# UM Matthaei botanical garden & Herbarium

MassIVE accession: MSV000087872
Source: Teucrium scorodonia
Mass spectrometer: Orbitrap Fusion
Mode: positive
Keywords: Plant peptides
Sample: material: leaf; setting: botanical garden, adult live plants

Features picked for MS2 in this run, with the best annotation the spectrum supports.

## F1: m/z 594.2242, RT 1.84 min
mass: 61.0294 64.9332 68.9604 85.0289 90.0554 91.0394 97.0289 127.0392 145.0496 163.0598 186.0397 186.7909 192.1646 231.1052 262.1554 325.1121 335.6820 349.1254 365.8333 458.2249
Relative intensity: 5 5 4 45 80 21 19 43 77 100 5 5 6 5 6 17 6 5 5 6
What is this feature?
Ion formula C21H40NO18+; adduct and structure open. Likely class: Organooxygen compounds.
Assigned peaks: 458.2249: C18H36NO12+; 325.1121: C12H21O10+; 186.0397: C7H8NO5+; 163.0598: C6H11O5+; 145.0496: C6H9O4+; 97.0289: C5H5O2+; 91.0394: C3H7O3+; 85.0289: C4H5O2+; 61.0294: C2H5O2+

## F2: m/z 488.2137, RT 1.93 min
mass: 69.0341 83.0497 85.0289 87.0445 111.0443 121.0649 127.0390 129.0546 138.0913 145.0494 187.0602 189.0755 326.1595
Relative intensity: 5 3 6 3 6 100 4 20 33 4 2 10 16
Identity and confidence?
C22H34NO11+; most likely C22H33NO11 as [M+H]+. No structure assigned.
Assigned peaks: 326.1595: C16H24NO6+; 189.0755: C8H13O5+; 138.0913: C8H12NO+; 129.0546: C6H9O3+; 121.0649: C8H9O+; 111.0443: C6H7O2+; 85.0289: C4H5O2+; 69.0341: C4H5O+

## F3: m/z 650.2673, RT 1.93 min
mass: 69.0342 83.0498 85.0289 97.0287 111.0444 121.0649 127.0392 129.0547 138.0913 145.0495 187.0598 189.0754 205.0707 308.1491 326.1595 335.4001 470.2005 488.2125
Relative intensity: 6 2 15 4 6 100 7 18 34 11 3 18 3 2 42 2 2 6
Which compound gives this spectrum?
C28H44NO16+; most likely C28H43NO16 as [M+H]+. No structure assigned. Likely class: Organooxygen compounds.
Assigned peaks: 488.2125: C22H34NO11+; 326.1595: C16H24NO6+; 189.0754: C8H13O5+; 145.0495: C6H9O4+; 138.0913: C8H12NO+; 129.0547: C6H9O3+; 121.0649: C8H9O+; 111.0444: C6H7O2+; 97.0287: C5H5O2+; 85.0289: C4H5O2+; 69.0342: C4H5O+

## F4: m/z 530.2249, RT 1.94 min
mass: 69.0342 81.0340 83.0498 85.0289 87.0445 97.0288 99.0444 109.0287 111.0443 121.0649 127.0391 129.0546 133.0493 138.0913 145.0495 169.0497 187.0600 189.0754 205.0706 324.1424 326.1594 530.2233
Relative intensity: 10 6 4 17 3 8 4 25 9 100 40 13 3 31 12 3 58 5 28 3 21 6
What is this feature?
C24H36NO12+; most likely C24H35NO12 as [M+H]+. No structure assigned.
Assigned peaks: 530.2233: C24H36NO12+ (precursor); 326.1594: C16H24NO6+; 205.0706: C8H13O6+; 189.0754: C8H13O5+; 187.0600: C8H11O5+; 145.0495: C6H9O4+; 138.0913: C8H12NO+; 129.0546: C6H9O3+; 121.0649: C8H9O+; 111.0443: C6H7O2+; 109.0287: C6H5O2+; 97.0288: C5H5O2+; 85.0289: C4H5O2+; 83.0498: C5H7O+; 81.0340: C5H5O+; 69.0342: C4H5O+

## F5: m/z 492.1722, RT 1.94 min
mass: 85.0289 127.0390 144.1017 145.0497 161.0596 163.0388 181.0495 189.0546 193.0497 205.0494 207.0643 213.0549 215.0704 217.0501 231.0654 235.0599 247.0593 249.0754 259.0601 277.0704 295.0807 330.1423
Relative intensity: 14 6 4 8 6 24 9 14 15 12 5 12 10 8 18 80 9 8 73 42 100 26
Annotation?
C20H30NO13+; most likely C20H26O13 as [M+NH4]+. No structure assigned.
Assigned peaks: 295.0807: C14H15O7+; 259.0601: C14H11O5+; 249.0754: C13H13O5+; 235.0599: C12H11O5+; 231.0654: C13H11O4+; 217.0501: C12H9O4+; 215.0704: C13H11O3+; 213.0549: C13H9O3+; 205.0494: C11H9O4+; 193.0497: C10H9O4+; 189.0546: C11H9O3+; 181.0495: C9H9O4+; 163.0388: C9H7O3+; 161.0596: C10H9O2+; 145.0497: C6H9O4+; 85.0289: C4H5O2+

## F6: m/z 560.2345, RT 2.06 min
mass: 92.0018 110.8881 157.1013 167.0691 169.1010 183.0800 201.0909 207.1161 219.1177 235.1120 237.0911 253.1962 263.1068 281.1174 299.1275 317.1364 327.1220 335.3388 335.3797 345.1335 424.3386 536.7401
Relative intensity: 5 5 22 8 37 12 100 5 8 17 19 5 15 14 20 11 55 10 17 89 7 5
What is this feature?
C25H38NO13+; most likely C25H34O13 as [M+NH4]+. No structure assigned.
Assigned peaks: 299.1275: C18H19O4+; 281.1174: C18H17O3+; 263.1068: C18H15O2+; 253.1962: C19H25+; 237.0911: C16H13O2+; 235.1120: C17H15O+; 219.1177: C17H15+; 201.0909: C13H13O2+; 183.0800: C13H11O+; 169.1010: C13H13+; 157.1013: C12H13+

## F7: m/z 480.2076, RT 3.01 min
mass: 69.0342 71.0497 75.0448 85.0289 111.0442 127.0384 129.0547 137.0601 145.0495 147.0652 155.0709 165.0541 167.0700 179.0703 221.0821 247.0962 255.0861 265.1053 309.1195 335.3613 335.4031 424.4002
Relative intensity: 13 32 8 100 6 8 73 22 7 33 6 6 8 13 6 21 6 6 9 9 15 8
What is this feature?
C20H34NO12+; most likely C20H30O12 as [M+NH4]+. No structure assigned. Likely class: Organooxygen compounds.
Assigned peaks: 309.1195: C12H21O9+; 255.0861: C12H15O6+; 247.0962: C14H15O4+; 221.0821: C12H13O4+; 179.0703: C10H11O3+; 167.0700: C9H11O3+; 165.0541: C9H9O3+; 155.0709: C8H11O3+; 147.0652: C6H11O4+; 145.0495: C6H9O4+; 137.0601: C8H9O2+; 129.0547: C6H9O3+; 111.0442: C6H7O2+; 85.0289: C4H5O2+; 75.0448: C3H7O2+; 71.0497: C4H7O+; 69.0342: C4H5O+
Candidates for C20H30O12 [M+NH4]+, with the chance of each: 11% COc1ccc(OC2OC(COC3OC(C)C(O)C(O)C3O)C(O)C(O)C2O)cc1OC; 7% COc1ccc(OC2OC(CO)C(O)C(O)C2OC2OC(C)C(O)C(O)C2O)cc1OC (in silico); 3% COc1ccc(OC2OC(COC3OC(C)C(O)C(O)C3O)C(O)C(O)C2O)c(OC)c1 (in silico); 79% not listed

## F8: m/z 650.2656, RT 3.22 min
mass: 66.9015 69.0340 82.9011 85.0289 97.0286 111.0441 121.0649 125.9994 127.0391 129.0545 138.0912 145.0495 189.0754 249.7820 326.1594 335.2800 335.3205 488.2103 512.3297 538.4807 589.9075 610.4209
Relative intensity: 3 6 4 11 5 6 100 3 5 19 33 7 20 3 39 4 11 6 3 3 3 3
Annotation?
Ion formula C28H44NO16+; adduct and structure open. Likely class: Organooxygen compounds.
Assigned peaks: 335.2800: C18H39O5+; 326.1594: C16H24NO6+; 189.0754: C8H13O5+; 145.0495: C6H9O4+; 138.0912: C8H12NO+; 129.0545: C6H9O3+; 121.0649: C8H9O+; 111.0441: C6H7O2+; 97.0286: C5H5O2+; 85.0289: C4H5O2+; 69.0340: C4H5O+

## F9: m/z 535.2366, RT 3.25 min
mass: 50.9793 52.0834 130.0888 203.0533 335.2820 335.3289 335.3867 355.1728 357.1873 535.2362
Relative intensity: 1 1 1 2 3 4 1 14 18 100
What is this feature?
Unassigned.

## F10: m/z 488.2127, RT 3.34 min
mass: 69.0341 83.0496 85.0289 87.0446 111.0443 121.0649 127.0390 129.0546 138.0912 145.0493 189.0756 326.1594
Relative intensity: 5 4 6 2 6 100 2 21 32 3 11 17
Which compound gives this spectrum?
Ion formula C22H34NO11+; adduct and structure open.
Assigned peaks: 326.1594: C16H24NO6+; 189.0756: C8H13O5+; 138.0912: C8H12NO+; 129.0546: C6H9O3+; 121.0649: C8H9O+; 111.0443: C6H7O2+; 85.0289: C4H5O2+; 69.0341: C4H5O+

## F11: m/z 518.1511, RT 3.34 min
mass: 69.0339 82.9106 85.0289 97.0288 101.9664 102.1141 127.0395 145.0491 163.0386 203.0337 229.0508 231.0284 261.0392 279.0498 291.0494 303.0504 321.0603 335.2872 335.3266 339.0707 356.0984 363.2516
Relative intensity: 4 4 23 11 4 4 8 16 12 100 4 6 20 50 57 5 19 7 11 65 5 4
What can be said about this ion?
C21H28NO14+; most likely C21H24O14 as [M+NH4]+. No structure assigned.
Assigned peaks: 356.0984: C15H18NO9+; 339.0707: C15H15O9+; 321.0603: C15H13O8+; 291.0494: C14H11O7+; 279.0498: C13H11O7+; 261.0392: C13H9O6+; 231.0284: C12H7O5+; 203.0337: C11H7O4+; 163.0386: C9H7O3+; 145.0491: C6H9O4+; 97.0288: C5H5O2+; 85.0289: C4H5O2+

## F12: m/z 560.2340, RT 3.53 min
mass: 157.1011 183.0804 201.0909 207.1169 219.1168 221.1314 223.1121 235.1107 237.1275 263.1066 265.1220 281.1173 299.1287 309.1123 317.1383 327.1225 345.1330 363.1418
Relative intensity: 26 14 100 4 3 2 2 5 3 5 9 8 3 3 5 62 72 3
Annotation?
C25H38NO13+; most likely C25H34O13 as [M+NH4]+. No structure assigned.
Assigned peaks: 317.1383: C18H21O5+; 281.1173: C18H17O3+; 265.1220: C18H17O2+; 263.1066: C18H15O2+; 201.0909: C13H13O2+; 183.0804: C13H11O+; 157.1011: C12H13+

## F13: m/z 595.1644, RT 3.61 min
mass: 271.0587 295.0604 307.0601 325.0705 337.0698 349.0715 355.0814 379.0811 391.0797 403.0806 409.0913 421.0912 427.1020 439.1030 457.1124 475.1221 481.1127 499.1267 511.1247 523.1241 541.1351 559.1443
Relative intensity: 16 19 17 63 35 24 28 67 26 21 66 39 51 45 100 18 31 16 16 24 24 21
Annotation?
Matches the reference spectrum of Vicenin 2. Formula C27H30O15, ion [M+H]+, structure O=c1cc(-c2ccc(O)cc2)oc2c(C3OC(CO)C(O)C(O)C3O)c(O)c(C3OC(CO)C(O)C(O)C3O)c(O)c12. Could also be 5,7-dihydroxy-3-(4-hydroxyphenyl)-6,8-bis[3,4,5-trihydroxy-6-(hydroxymethyl)oxan-2-yl]chromen-4-one (O=c1c(-c2ccc(O)cc2)coc2c(C3OC(CO)C(O)C(O)C3O)c(O)c(C3OC(CO)C(O)C(O)C3O)c(O)c12). Belongs to Phenylpropanoids and polyketides > Flavonoids.
Assigned peaks: 559.1443: C27H27O13+ (loss of 2 H2O); 541.1351: C27H25O12+ (loss of 3 H2O); 523.1241: C27H23O11+ (loss of H8O4); 511.1247: C26H23O11+ (loss of CH8O4); 499.1267: C25H23O11+ (loss of C2H8O4); 481.1127: C25H21O10+; 457.1124: C23H21O10+; 427.1020: C22H19O9+; 355.0814: C19H15O7+; 337.0698: C19H13O6+; 325.0705: C18H13O6+; 307.0601: C18H11O5+; 295.0604: C17H11O5+

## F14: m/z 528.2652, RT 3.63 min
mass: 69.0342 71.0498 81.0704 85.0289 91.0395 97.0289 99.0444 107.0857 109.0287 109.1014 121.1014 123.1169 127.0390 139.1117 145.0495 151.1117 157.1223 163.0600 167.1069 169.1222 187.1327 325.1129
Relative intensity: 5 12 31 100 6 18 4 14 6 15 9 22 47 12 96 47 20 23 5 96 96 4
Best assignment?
C22H42NO13+; most likely C22H38O13 as [M+NH4]+. No structure assigned.
Assigned peaks: 325.1129: C12H21O10+; 187.1327: C10H19O3+; 169.1222: C10H17O2+; 167.1069: C10H15O2+; 163.0600: C6H11O5+; 157.1223: C9H17O2+; 151.1117: C10H15O+; 145.0495: C6H9O4+; 139.1117: C9H15O+; 123.1169: C9H15+; 121.1014: C9H13+; 109.1014: C8H13+; 109.0287: C6H5O2+; 107.0857: C8H11+; 99.0444: C5H7O2+; 97.0289: C5H5O2+; 91.0395: C3H7O3+; 85.0289: C4H5O2+; 81.0704: C6H9+; 71.0498: C4H7O+; 69.0342: C4H5O+

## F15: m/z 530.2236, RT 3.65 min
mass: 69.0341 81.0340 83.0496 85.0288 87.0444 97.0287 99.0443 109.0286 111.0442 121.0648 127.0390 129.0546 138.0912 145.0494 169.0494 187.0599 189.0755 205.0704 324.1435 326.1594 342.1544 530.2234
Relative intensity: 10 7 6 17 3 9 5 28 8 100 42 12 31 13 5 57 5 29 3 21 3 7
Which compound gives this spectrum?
C24H36NO12+; most likely C24H35NO12 as [M+H]+. No structure assigned.
Assigned peaks: 530.2234: C24H36NO12+ (precursor); 326.1594: C16H24NO6+; 205.0704: C8H13O6+; 189.0755: C8H13O5+; 187.0599: C8H11O5+; 169.0494: C8H9O4+; 145.0494: C6H9O4+; 138.0912: C8H12NO+; 129.0546: C6H9O3+; 121.0648: C8H9O+; 111.0442: C6H7O2+; 109.0286: C6H5O2+; 99.0443: C5H7O2+; 97.0287: C5H5O2+; 85.0288: C4H5O2+; 83.0496: C5H7O+; 81.0340: C5H5O+; 69.0341: C4H5O+

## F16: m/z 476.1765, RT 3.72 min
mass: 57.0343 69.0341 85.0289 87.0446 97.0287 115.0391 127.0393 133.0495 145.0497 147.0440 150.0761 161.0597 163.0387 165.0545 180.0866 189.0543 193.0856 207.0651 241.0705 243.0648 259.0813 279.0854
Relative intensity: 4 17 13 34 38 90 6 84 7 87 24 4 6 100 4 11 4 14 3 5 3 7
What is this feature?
Ion formula C20H30NO12+; adduct and structure open.
Assigned peaks: 243.0648: C14H11O4+; 207.0651: C11H11O4+; 189.0543: C11H9O3+; 180.0866: C6H14NO5+; 165.0545: C9H9O3+; 163.0387: C9H7O3+; 161.0597: C10H9O2+; 150.0761: C5H12NO4+; 147.0440: C9H7O2+; 145.0497: C6H9O4+; 133.0495: C5H9O4+; 115.0391: C5H7O3+; 97.0287: C5H5O2+; 87.0446: C4H7O2+; 85.0289: C4H5O2+; 69.0341: C4H5O+

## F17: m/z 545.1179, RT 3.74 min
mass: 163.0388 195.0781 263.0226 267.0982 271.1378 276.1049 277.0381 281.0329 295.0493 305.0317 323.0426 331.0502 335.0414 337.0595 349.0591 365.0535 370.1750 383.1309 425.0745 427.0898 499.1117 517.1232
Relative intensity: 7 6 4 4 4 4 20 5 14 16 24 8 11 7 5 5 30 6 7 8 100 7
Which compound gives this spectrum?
No annotation.

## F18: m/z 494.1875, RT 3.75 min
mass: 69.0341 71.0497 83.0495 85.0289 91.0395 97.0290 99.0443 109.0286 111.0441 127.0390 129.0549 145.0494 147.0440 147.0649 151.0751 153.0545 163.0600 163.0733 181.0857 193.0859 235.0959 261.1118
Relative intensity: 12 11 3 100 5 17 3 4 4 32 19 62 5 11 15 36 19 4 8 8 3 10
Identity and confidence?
C20H32NO13+; most likely C20H28O13 as [M+NH4]+. No structure assigned.
Assigned peaks: 261.1118: C15H17O4+; 193.0859: C11H13O3+; 181.0857: C10H13O3+; 163.0600: C6H11O5+; 153.0545: C8H9O3+; 151.0751: C9H11O2+; 147.0649: C6H11O4+; 147.0440: C9H7O2+; 145.0494: C6H9O4+; 129.0549: C6H9O3+; 109.0286: C6H5O2+; 97.0290: C5H5O2+; 91.0395: C3H7O3+; 85.0289: C4H5O2+; 71.0497: C4H7O+; 69.0341: C4H5O+
Candidates for C20H28O13 [M+NH4]+, with the chance of each: 9% COC(=O)c1ccc(OC2OC(CO)C(O)C(O)C2OC2OC(CO)C(O)C(O)C2O)cc1; 7% COC(=O)c1ccc(OC2OC(CO)C(OC3OC(CO)C(O)C(O)C3O)C(O)C2O)cc1; 7% COC(=O)c1ccccc1OC1OC(COC2OC(CO)C(O)C(O)C2O)C(O)C(O)C1O (in silico); 4% COC(=O)c1ccccc1OC1OC(CO)C(O)C(O)C1OC1OC(CO)C(O)C(O)C1O; 3% COC(=O)c1ccccc1OC1OC(CO)C(OC2OC(CO)C(O)C(O)C2O)C(O)C1O; 70% not listed

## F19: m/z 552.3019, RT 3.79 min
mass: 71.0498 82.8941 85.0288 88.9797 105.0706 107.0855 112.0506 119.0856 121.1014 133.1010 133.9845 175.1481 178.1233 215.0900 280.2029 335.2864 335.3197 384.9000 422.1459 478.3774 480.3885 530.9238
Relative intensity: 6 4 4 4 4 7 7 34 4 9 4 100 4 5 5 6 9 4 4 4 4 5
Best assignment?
C25H46NO12+; most likely C25H42O12 as [M+NH4]+. No structure assigned. Likely class: Prenol lipids.
Assigned peaks: 178.1233: C11H16NO+; 175.1481: C13H19+; 133.1010: C10H13+; 121.1014: C9H13+; 119.0856: C9H11+; 107.0855: C8H11+; 85.0288: C4H5O2+; 71.0498: C4H7O+
Candidates for C25H42O12 [M+NH4]+, with the chance of each: 22% CC1=C(C=CC(C)OC2OC(CO)C(O)C(O)C2O)C(C)(C)CC(OC2OC(CO)C(O)C(O)C2O)C1; 6% 3-hydroxy-beta-ionol 3-[glucosyl-(1->6)-glucoside], CC1=C(C=CC(C)O)C(C)(C)CC(OC2OC(COC3OC(CO)C(O)C(O)C3O)C(O)C(O)C2O)C1; 72% not listed

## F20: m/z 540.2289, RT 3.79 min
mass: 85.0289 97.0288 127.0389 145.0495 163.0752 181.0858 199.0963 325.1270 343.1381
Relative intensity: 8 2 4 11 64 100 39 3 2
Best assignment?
Precursor ion composition C22H38NO14+; no structure assigned.
Assigned peaks: 199.0963: C10H15O4+; 181.0858: C10H13O3+; 163.0752: C10H11O2+; 145.0495: C6H9O4+; 85.0289: C4H5O2+

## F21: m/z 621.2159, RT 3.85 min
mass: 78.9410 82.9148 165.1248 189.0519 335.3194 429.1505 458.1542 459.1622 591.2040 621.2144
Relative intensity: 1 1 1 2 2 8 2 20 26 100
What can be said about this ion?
C28H38NaO14+; most likely C28H38O14 as [M+Na]+. No structure assigned. Likely class: Lignan glycosides.
Assigned peaks: 621.2144: C28H38NaO14+ (precursor); 591.2040: C27H36NaO13+ (loss of CH2O); 459.1622: C22H28NaO9+; 189.0519: C9H10NaO3+
Candidates for C28H38O14 [M+Na]+, with the chance of each: 8% COc1cc(C2OCC(O)(Cc3cc(OC)c(OC4OC(CO)C(O)C(O)C4O)c(OC)c3)C2CO)cc(OC)c1O (in silico); 8% COc1cc(C2OC(c3cc(OC)c(OC4OC(CO)C(O)C(O)C4O)c(OC)c3)C(CO)C2CO)cc(OC)c1O; 84% not listed

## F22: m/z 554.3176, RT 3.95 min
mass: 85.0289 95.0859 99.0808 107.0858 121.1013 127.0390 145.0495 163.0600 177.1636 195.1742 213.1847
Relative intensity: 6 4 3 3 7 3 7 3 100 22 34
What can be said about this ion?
C25H48NO12+; most likely C25H44O12 as [M+NH4]+. No structure assigned.
Assigned peaks: 213.1847: C13H25O2+; 195.1742: C13H23O+; 177.1636: C13H21+; 145.0495: C6H9O4+; 121.1013: C9H13+; 85.0289: C4H5O2+

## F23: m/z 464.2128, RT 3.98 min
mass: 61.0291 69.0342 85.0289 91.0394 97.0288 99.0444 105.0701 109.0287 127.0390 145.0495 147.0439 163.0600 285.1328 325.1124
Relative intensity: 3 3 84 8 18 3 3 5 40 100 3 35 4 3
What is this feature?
C20H34NO11+; most likely C20H30O11 as [M+NH4]+. No structure assigned. Likely class: Organooxygen compounds.
Assigned peaks: 163.0600: C6H11O5+; 145.0495: C6H9O4+; 109.0287: C6H5O2+; 97.0288: C5H5O2+; 91.0394: C3H7O3+; 85.0289: C4H5O2+
Candidates for C20H30O11 [M+NH4]+, with the chance of each: 13% OCC1OC(OCC2OC(OCCc3ccccc3)C(O)C(O)C2O)C(O)C(O)C1O; 7% Phenethyl sophoroside, OCC1OC(OC2C(OCCc3ccccc3)OC(CO)C(O)C2O)C(O)C(O)C1O; 80% not listed

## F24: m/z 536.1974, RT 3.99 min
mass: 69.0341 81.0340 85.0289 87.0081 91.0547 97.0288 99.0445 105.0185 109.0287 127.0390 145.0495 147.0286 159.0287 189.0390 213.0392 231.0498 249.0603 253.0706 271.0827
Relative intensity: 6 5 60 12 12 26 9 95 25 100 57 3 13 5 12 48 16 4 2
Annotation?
C22H34NO14+; most likely C22H30O14 as [M+NH4]+. No structure assigned. Likely class: Organooxygen compounds.
Assigned peaks: 253.0706: C12H13O6+; 249.0603: C9H13O8+; 231.0498: C9H11O7+; 213.0392: C9H9O6+; 189.0390: C7H9O6+; 159.0287: C6H7O5+; 145.0495: C6H9O4+; 109.0287: C6H5O2+; 105.0185: C3H5O4+; 99.0445: C5H7O2+; 97.0288: C5H5O2+; 91.0547: C7H7+; 87.0081: C3H3O3+; 85.0289: C4H5O2+; 81.0340: C5H5O+; 69.0341: C4H5O+

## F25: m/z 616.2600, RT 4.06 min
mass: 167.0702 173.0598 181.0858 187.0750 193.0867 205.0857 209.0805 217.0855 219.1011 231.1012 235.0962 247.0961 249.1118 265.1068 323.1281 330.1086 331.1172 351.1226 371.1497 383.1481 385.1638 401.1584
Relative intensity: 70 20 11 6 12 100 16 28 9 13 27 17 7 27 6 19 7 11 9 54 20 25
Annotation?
C28H42NO14+; most likely C28H38O14 as [M+NH4]+. No structure assigned. Likely class: Lignan glycosides.
Assigned peaks: 331.1172: C18H19O6+; 323.1281: C20H19O4+; 265.1068: C14H17O5+; 249.1118: C14H17O4+; 247.0961: C14H15O4+; 235.0962: C13H15O4+; 231.1012: C14H15O3+; 219.1011: C13H15O3+; 217.0855: C13H13O3+; 209.0805: C11H13O4+; 205.0857: C12H13O3+; 193.0867: C11H13O3+; 187.0750: C12H11O2+; 181.0858: C10H13O3+; 173.0598: C11H9O2+; 167.0702: C9H11O3+
